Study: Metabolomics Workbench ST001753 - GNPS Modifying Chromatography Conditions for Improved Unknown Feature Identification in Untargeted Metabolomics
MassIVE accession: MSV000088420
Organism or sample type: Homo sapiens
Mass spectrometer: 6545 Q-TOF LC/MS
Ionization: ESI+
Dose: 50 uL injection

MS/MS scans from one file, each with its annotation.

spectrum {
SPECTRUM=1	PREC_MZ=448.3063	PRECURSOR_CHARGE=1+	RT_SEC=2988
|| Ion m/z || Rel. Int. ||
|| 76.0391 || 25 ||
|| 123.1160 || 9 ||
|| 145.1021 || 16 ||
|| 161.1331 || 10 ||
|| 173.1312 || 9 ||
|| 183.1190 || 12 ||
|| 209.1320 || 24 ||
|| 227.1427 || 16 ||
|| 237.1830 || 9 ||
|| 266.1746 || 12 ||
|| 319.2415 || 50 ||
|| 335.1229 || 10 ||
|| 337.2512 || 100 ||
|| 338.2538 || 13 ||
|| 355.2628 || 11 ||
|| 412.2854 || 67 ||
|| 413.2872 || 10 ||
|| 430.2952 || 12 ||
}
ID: Composition C26H42NO5+; not identified further. Class: Steroids and steroid derivatives.
Peaks: 76.0391: C2H6NO2+; 123.1160: C9H15+; 161.1331: C12H17+; 209.1320: C16H17+; 227.1427: C16H19O+; 266.1746: C15H24NO3+; 319.2415: C24H31+; 337.2512: C24H33O+; 355.2628: C24H35O2+; 412.2854: C26H38NO3+; 430.2952: C26H40NO4+

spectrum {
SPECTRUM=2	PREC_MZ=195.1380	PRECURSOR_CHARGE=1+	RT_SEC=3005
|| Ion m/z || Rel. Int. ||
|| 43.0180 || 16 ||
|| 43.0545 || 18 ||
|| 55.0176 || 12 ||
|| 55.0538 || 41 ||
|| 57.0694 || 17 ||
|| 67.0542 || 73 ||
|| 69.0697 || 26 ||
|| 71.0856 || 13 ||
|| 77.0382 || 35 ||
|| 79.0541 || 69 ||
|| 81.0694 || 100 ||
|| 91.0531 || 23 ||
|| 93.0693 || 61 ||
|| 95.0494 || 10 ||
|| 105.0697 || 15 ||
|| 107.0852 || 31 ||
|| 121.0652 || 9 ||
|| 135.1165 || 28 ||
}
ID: Composition C12H19O2+; not identified further. Class: Lactones.
Peaks: 43.0180: C2H3O+; 43.0545: C3H7+; 55.0176: C3H3O+; 55.0538: C4H7+; 57.0694: C4H9+; 67.0542: C5H7+; 69.0697: C5H9+; 71.0856: C5H11+; 77.0382: C6H5+; 79.0541: C6H7+; 81.0694: C6H9+; 93.0693: C7H9+; 95.0494: C6H7O+; 105.0697: C8H9+; 107.0852: C8H11+; 121.0652: C8H9O+; 135.1165: C10H15+

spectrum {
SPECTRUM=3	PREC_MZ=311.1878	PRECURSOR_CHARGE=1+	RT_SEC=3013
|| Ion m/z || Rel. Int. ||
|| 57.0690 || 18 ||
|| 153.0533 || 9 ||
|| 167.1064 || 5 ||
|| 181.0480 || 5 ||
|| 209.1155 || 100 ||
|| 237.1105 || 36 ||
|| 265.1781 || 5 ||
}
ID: Not annotated.

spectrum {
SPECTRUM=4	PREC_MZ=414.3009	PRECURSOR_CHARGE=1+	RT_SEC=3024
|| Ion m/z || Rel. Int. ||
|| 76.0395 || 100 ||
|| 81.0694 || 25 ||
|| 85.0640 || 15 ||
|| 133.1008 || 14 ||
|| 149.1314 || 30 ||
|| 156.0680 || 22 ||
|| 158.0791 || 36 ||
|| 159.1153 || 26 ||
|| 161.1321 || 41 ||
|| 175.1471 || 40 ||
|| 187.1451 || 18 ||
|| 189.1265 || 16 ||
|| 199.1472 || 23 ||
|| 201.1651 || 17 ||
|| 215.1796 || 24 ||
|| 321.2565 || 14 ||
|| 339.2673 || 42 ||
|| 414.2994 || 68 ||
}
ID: Composition C26H40NO3+; not identified further. Class: Steroids and steroid derivatives.
Peaks: 76.0395: C2H6NO2+; 81.0694: C6H9+; 85.0640: C5H9O+; 133.1008: C10H13+; 149.1314: C11H17+; 161.1321: C12H17+; 175.1471: C13H19+; 189.1265: C13H17O+; 199.1472: C15H19+; 215.1796: C16H23+; 321.2565: C24H33+; 339.2673: C24H35O+; 414.2994: C26H40NO3+ precursor

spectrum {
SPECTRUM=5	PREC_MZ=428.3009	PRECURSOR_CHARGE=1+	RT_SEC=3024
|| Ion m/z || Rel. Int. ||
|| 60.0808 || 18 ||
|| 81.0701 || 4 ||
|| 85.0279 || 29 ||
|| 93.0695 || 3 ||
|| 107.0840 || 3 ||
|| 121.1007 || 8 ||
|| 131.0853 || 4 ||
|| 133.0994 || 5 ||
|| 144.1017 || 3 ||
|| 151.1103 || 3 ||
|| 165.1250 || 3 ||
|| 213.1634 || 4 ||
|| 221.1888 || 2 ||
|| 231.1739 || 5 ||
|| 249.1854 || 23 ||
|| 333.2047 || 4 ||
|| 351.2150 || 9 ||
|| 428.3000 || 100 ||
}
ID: CAR 16:2;O2, C23H41NO6, [M+H]+; acylcarnitine by its class-specific fragments. Only the carbons, unsaturation and extra oxygens of the chain are known.
Peaks: 60.0808: C3H10N+; 81.0701: C6H9+; 85.0279: C4H5O2+; 93.0695: C7H9+; 121.1007: C9H13+; 131.0853: C10H11+; 144.1017: C7H14NO2+; 213.1634: C16H21+; 221.1888: C15H25O+; 231.1739: C16H23O+; 249.1854: C16H25O2+; 333.2047: C20H29O4+; 351.2150: C20H31O5+; 428.3000: C23H42NO6+ precursor

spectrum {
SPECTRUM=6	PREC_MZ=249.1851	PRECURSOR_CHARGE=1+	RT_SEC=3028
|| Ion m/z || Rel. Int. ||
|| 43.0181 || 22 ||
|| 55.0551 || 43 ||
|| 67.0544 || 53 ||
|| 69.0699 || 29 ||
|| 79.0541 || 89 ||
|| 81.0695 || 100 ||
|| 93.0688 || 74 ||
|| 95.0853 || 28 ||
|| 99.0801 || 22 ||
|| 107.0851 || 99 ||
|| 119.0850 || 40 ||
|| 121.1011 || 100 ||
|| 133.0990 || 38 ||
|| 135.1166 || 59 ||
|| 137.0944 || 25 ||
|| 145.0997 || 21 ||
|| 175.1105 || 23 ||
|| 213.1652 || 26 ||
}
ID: Composition C16H25O2+; not identified further. Co-elutes with 5, which gives this ion as a fragment: possibly formed in the source.
Peaks: 43.0181: C2H3O+; 55.0551: C4H7+; 67.0544: C5H7+; 69.0699: C5H9+; 79.0541: C6H7+; 81.0695: C6H9+; 93.0688: C7H9+; 95.0853: C7H11+; 99.0801: C6H11O+; 107.0851: C8H11+; 119.0850: C9H11+; 121.1011: C9H13+; 135.1166: C10H15+

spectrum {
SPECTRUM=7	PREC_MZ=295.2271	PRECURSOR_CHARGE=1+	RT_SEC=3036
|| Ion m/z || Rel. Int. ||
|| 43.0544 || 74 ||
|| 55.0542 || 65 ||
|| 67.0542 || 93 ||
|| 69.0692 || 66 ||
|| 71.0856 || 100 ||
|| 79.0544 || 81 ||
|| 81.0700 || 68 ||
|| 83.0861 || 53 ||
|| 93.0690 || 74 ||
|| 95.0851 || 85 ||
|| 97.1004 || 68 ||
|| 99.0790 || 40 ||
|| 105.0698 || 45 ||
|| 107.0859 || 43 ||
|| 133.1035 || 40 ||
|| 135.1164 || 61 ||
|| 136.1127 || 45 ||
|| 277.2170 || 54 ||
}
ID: Composition C18H31O3+; not identified further.
Peaks: 43.0544: C3H7+; 55.0542: C4H7+; 67.0542: C5H7+; 69.0692: C5H9+; 71.0856: C5H11+; 79.0544: C6H7+; 81.0700: C6H9+; 83.0861: C6H11+; 93.0690: C7H9+; 95.0851: C7H11+; 97.1004: C7H13+; 105.0698: C8H9+; 107.0859: C8H11+; 135.1164: C10H15+; 277.2170: C18H29O2+

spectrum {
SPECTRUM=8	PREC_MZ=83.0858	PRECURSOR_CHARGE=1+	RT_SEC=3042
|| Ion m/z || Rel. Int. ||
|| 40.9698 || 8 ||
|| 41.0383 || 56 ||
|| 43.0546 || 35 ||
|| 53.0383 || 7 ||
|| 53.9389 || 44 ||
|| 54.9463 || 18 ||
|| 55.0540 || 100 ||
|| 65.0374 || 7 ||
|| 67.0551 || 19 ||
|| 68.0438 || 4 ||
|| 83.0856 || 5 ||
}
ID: Composition C6H11+; not identified further.
Peaks: 41.0383: C3H5+; 43.0546: C3H7+; 53.0383: C4H5+; 55.0540: C4H7+; 67.0551: C5H7+; 83.0856: C6H11+ precursor

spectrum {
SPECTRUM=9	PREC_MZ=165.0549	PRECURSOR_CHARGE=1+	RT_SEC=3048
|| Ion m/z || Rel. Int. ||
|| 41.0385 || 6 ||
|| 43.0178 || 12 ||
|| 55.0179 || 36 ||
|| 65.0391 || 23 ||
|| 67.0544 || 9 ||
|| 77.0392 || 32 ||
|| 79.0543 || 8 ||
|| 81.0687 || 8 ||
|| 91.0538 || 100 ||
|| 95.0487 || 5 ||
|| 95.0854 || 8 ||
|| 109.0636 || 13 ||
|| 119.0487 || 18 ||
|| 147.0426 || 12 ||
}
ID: Composition C9H9O3+; not identified further.
Peaks: 41.0385: C3H5+; 43.0178: C2H3O+; 55.0179: C3H3O+; 65.0391: C5H5+; 67.0544: C5H7+; 77.0392: C6H5+; 79.0543: C6H7+; 91.0538: C7H7+; 95.0487: C6H7O+; 119.0487: C8H7O+

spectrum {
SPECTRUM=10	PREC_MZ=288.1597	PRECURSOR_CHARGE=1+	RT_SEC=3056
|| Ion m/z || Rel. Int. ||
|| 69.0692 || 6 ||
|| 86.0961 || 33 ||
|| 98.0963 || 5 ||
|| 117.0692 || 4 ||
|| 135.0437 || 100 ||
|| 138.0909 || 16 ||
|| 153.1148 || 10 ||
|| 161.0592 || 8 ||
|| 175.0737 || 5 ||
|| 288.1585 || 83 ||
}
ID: Piperanine, C17H21NO3, [M+H]+, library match (level 2). SMILES O=C(C=CCCc1ccc2c(c1)OCO2)N1CCCCC1 No standard was run, so an isomer is possible. (Benzodioxoles).
Peaks: 69.0692: C5H9+; 86.0961: C5H12N+; 98.0963: C6H12N+; 117.0692: C9H9+; 135.0437: C8H7O2+ methylenedioxybenzyl or methoxybenzoyl; 138.0909: C8H12NO+; 161.0592: C10H9O2+; 288.1585: C17H22NO3+ precursor

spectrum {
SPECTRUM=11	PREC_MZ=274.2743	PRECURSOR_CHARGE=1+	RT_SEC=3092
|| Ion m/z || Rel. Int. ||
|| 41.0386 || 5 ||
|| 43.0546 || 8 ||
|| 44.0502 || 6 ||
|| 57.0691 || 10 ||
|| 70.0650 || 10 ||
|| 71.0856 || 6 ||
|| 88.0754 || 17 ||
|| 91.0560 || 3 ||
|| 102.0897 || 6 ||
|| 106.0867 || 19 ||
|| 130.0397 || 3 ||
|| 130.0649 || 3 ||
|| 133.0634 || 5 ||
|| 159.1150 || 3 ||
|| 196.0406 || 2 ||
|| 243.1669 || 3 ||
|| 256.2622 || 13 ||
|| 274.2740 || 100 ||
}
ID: Composition C16H36NO2+; not identified further.
Peaks: 41.0386: C3H5+; 43.0546: C3H7+; 57.0691: C4H9+; 71.0856: C5H11+; 256.2622: C16H34NO+; 274.2740: C16H36NO2+ precursor

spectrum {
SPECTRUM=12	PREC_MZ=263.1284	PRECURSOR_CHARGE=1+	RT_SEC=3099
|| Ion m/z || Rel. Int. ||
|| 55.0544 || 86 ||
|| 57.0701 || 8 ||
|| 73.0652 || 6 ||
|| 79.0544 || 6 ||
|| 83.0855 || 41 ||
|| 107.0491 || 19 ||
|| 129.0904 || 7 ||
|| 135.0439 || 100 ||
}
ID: Composition C15H19O4+; not identified further.
Peaks: 55.0544: C4H7+; 57.0701: C4H9+; 73.0652: C4H9O+; 79.0544: C6H7+; 83.0855: C6H11+; 107.0491: C7H7O+; 129.0904: C7H13O2+; 135.0439: C8H7O2+

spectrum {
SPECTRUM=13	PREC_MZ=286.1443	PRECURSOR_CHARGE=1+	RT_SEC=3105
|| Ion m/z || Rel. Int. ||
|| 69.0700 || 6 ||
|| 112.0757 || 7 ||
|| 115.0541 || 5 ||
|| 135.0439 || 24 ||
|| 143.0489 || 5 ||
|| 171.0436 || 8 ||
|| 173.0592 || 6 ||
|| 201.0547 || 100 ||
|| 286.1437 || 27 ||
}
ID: Level 2: Piperine | C17H19NO3 | [M+H]+ | O=C(C=CC=Cc1ccc2c(c1)OCO2)N1CCCCC1 Regioisomers cannot be ruled out by MS2. Belongs to Alkaloids and derivatives.
Peaks: 69.0700: C5H9+; 112.0757: C6H10NO+; 115.0541: C9H7+; 135.0439: C8H7O2+; 143.0489: C10H7O+; 171.0436: C11H7O2+; 173.0592: C11H9O2+; 201.0547: C12H9O3+; 286.1437: C17H20NO3+ precursor

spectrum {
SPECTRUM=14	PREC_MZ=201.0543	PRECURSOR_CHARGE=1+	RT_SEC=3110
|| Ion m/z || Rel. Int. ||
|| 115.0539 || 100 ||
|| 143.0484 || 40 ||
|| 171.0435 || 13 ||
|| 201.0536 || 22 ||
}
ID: Composition C12H9O3+; not identified further. Class: Benzodioxoles.
Peaks: 115.0539: C9H7+; 143.0484: C10H7O+; 171.0435: C11H7O2+; 201.0536: C12H9O3+ precursor
Chance of each structure: Piperic Acid, O=C(O)C=CC=Cc1ccc2c(c1)OCO2 as [M+H-H2O]+, p=30%; 4-(1,3-benzodioxol-5-ylmethylidene)cyclobut-2-en-1-one, O=C1C=CC1=Cc1ccc2c(c1)OCO2 as [M+H]+, p=3%; something else, p=67%

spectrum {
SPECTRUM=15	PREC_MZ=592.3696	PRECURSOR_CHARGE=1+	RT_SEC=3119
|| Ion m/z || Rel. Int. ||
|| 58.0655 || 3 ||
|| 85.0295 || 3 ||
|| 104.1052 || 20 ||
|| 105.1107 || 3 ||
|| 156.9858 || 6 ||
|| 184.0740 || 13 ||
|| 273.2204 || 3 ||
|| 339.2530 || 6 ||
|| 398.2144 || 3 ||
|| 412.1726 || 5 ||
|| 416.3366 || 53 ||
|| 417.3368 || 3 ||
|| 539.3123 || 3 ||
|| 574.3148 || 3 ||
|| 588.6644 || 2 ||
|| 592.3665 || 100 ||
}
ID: Unassigned.

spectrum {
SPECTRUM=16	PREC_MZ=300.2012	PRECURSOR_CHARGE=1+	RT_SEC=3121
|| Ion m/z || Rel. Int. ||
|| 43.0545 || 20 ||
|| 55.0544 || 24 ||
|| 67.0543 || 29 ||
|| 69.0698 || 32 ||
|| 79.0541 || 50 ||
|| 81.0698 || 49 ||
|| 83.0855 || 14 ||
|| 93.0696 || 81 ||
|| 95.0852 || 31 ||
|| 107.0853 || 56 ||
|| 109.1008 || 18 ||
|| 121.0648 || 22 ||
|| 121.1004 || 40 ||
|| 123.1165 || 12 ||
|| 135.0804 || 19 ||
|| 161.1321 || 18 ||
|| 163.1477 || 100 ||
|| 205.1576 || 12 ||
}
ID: Composition C16H30NO2S+; not identified further.
Peaks: 43.0545: C3H7+; 55.0544: C4H7+; 67.0543: C5H7+; 69.0698: C5H9+; 79.0541: C6H7+; 81.0698: C6H9+; 83.0855: C6H11+; 93.0696: C7H9+; 95.0852: C7H11+; 107.0853: C8H11+; 109.1008: C8H13+; 121.0648: C8H9O+; 121.1004: C9H13+; 123.1165: C9H15+; 135.0804: C9H11O+; 161.1321: C12H17+; 163.1477: C12H19+; 205.1576: C14H21O+

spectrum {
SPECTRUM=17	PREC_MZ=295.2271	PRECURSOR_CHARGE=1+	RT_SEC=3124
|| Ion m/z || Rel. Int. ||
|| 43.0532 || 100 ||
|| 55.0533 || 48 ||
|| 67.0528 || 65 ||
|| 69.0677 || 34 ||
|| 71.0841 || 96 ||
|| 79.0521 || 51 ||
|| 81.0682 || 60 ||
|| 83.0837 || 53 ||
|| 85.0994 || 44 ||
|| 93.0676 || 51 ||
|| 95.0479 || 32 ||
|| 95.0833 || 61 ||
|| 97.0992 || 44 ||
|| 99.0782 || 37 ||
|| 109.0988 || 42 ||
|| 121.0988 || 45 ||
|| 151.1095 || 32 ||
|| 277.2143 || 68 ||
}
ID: Unassigned.

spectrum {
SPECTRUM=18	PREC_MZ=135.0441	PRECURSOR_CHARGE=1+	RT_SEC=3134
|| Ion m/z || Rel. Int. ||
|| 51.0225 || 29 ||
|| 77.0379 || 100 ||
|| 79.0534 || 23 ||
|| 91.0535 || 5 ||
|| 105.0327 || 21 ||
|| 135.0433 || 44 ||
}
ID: Composition C8H7O2+; not identified further.
Peaks: 51.0225: C4H3+; 77.0379: C6H5+; 79.0534: C6H7+; 91.0535: C7H7+; 105.0327: C7H5O+; 135.0433: C8H7O2+ precursor

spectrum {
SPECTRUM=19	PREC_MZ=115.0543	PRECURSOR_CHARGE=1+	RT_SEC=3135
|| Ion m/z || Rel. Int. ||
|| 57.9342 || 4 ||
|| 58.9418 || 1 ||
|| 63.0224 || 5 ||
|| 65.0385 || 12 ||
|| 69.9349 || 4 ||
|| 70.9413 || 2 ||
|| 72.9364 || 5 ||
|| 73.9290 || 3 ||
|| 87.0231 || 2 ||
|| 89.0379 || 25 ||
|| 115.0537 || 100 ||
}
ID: Composition C9H7+; not identified further.
Peaks: 63.0224: C5H3+; 65.0385: C5H5+; 89.0379: C7H5+; 115.0537: C9H7+ precursor

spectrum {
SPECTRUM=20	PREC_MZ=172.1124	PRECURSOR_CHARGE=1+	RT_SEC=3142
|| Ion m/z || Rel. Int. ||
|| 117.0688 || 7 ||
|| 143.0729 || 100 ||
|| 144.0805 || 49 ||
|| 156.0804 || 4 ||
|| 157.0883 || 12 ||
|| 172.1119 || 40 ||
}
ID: Likely formula C12H13N ([M+H]+, ion C12H14N+).
Peaks: 117.0688: C9H9+; 143.0729: C10H9N+•; 144.0805: C10H10N+; 156.0804: C11H10N+; 157.0883: C11H11N+•; 172.1119: C12H14N+ precursor
Chance of each structure for C12H13N [M+H]+: CCc1c[nH]cc1-c1ccccc1 (in silico), p=15%; N-ethylnaphthalen-1-amine, CCNc1cccc2ccccc12, p=14%; N-ethylnaphthalen-2-amine, CCNc1ccc2ccccc2c1, p=9%; something else, p=62%

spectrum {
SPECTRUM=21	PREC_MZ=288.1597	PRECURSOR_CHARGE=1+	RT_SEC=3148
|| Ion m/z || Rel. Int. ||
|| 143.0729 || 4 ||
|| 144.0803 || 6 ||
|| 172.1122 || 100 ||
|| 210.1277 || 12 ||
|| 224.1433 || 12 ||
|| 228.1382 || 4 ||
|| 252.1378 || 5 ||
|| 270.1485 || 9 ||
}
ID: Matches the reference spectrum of Etodolac. Formula C17H21NO3, ion [M+H]+, structure CCc1cccc2c3c([nH]c12)C(CC)(CC(=O)O)OCC3. Compound class: Indoles and derivatives.
Peaks: 144.0803: C10H10N+; 172.1122: C12H14N+; 210.1277: C15H16N+; 224.1433: C16H18N+; 228.1382: C15H18NO+; 252.1378: C17H18NO+; 270.1485: C17H20NO2+

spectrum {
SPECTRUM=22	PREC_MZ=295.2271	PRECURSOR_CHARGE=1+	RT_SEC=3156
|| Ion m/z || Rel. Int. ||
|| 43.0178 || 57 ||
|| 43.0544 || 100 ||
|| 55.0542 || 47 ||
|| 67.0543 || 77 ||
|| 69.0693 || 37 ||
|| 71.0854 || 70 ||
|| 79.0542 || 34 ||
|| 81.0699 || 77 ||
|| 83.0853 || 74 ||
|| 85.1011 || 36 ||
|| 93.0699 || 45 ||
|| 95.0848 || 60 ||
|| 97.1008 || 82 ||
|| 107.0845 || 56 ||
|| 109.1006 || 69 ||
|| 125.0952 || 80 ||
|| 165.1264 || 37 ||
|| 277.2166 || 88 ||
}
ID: Composition C18H31O3+; not identified further.
Peaks: 43.0178: C2H3O+; 43.0544: C3H7+; 55.0542: C4H7+; 67.0543: C5H7+; 69.0693: C5H9+; 71.0854: C5H11+; 79.0542: C6H7+; 81.0699: C6H9+; 83.0853: C6H11+; 85.1011: C6H13+; 93.0699: C7H9+; 95.0848: C7H11+; 97.1008: C7H13+; 107.0845: C8H11+; 109.1006: C8H13+; 125.0952: C8H13O+; 165.1264: C11H17O+; 277.2166: C18H29O2+

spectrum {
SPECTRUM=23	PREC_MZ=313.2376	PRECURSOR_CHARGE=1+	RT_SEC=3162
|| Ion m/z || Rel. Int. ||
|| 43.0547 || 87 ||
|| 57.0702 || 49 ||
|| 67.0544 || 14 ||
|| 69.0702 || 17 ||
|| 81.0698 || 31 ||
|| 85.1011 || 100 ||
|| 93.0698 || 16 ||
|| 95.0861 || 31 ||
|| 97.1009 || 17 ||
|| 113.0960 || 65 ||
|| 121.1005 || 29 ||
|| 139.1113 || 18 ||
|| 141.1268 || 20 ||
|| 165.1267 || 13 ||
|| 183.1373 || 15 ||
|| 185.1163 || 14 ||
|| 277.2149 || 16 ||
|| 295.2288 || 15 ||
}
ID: Composition C18H33O4+; not identified further.
Peaks: 43.0547: C3H7+; 57.0702: C4H9+; 67.0544: C5H7+; 69.0702: C5H9+; 81.0698: C6H9+; 85.1011: C6H13+; 93.0698: C7H9+; 95.0861: C7H11+; 97.1009: C7H13+; 113.0960: C7H13O+; 121.1005: C9H13+; 139.1113: C9H15O+; 141.1268: C9H17O+; 165.1267: C11H17O+; 183.1373: C11H19O2+; 185.1163: C10H17O3+; 277.2149: C18H29O2+

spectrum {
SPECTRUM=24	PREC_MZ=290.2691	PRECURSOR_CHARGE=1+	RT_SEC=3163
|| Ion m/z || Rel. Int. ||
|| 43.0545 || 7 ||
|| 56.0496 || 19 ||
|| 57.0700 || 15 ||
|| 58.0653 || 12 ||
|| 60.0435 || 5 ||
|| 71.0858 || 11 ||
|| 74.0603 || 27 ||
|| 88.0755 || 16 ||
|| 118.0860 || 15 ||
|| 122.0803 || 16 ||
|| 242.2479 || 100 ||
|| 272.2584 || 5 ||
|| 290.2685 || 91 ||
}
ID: Composition C16H36NO3+; not identified further. Class: Organonitrogen compounds.
Peaks: 43.0545: C3H7+; 56.0496: C3H6N+; 57.0700: C4H9+; 58.0653: C3H8N+; 60.0435: C2H6NO+; 71.0858: C5H11+; 74.0603: C3H8NO+; 88.0755: C4H10NO+; 118.0860: C5H12NO2+; 122.0803: C4H12NO3+; 242.2479: C15H32NO+; 272.2584: C16H34NO2+; 290.2685: C16H36NO3+ precursor

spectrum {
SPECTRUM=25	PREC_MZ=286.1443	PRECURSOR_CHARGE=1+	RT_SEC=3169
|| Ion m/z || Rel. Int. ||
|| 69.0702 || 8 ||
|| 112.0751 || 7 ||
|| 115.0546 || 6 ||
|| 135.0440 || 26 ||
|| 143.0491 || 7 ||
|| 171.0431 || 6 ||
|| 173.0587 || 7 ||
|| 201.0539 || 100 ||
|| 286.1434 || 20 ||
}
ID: Putatively Piperine (C17H19NO3, [M+H]+): O=C(C=CC=Cc1ccc2c(c1)OCO2)N1CCCCC1. Class: Alkaloids and derivatives.
Peaks: 69.0702: C5H9+; 112.0751: C6H10NO+; 115.0546: C9H7+; 135.0440: C8H7O2+; 143.0491: C10H7O+; 171.0431: C11H7O2+; 173.0587: C11H9O2+; 201.0539: C12H9O3+; 286.1434: C17H20NO3+ precursor

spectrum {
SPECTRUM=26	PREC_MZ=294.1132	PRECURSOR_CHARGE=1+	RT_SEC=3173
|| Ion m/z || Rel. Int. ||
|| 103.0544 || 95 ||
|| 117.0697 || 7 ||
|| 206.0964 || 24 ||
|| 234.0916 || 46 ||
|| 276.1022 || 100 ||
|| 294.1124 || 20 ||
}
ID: Putatively oxaprozin (C18H15NO3, [M+H]+): c1ccccc1-c1nc(CCC(=O)O)oc1-c1ccccc1 A positional isomer or stereoisomer could give the same spectrum. Compound class: Azoles.
Peaks: 103.0544: C8H7+; 117.0697: C9H9+; 206.0964: C15H12N+; 234.0916: C16H12NO+; 276.1022: C18H14NO2+; 294.1124: C18H16NO3+ precursor

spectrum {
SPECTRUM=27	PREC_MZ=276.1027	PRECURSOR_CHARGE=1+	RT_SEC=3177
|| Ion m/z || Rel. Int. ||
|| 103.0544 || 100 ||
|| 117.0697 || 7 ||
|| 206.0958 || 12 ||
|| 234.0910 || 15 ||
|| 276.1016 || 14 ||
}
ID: [M+H-H2O]+ of C18H15NO3: oxaprozin, O=C(O)CCc1nc(-c2ccccc2)c(-c2ccccc2)o1. Class: Azoles.
Peaks: 103.0544: C8H7+; 117.0697: C9H9+; 206.0958: C15H12N+; 234.0910: C16H12NO+; 276.1016: C18H14NO2+ precursor
Chance of each structure for C18H15NO3 [M+H-H2O]+: oxaprozin, O=C(O)CCc1nc(-c2ccccc2)c(-c2ccccc2)o1, p=91%; something else, p=9%

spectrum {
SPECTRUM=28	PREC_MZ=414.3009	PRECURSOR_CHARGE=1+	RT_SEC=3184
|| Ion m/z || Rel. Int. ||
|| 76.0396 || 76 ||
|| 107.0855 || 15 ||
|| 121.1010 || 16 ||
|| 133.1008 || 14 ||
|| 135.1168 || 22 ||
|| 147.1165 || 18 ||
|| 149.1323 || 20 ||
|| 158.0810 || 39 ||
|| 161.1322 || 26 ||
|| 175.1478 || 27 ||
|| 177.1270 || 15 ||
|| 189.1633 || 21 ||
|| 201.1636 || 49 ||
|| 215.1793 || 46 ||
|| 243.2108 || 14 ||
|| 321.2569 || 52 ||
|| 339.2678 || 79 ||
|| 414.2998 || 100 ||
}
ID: Composition C26H40NO3+; not identified further. Class: Steroids and steroid derivatives.
Peaks: 76.0396: C2H6NO2+; 107.0855: C8H11+; 121.1010: C9H13+; 133.1008: C10H13+; 135.1168: C10H15+; 147.1165: C11H15+; 149.1323: C11H17+; 158.0810: C7H12NO3+; 161.1322: C12H17+; 175.1478: C13H19+; 177.1270: C12H17O+; 189.1633: C14H21+; 201.1636: C15H21+; 215.1793: C16H23+; 243.2108: C18H27+; 321.2569: C24H33+; 339.2678: C24H35O+; 414.2998: C26H40NO3+ precursor

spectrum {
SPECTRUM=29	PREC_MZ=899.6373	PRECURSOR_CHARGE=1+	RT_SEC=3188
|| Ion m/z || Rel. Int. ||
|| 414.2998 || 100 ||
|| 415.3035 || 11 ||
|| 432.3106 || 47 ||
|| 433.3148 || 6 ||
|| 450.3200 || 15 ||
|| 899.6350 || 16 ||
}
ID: Composition C52H87N2O10+; not identified further. Class: Steroids and steroid derivatives.
Peaks: 414.2998: C26H40NO3+; 432.3106: C26H42NO4+; 450.3200: C26H44NO5+; 899.6350: C52H87N2O10+ precursor
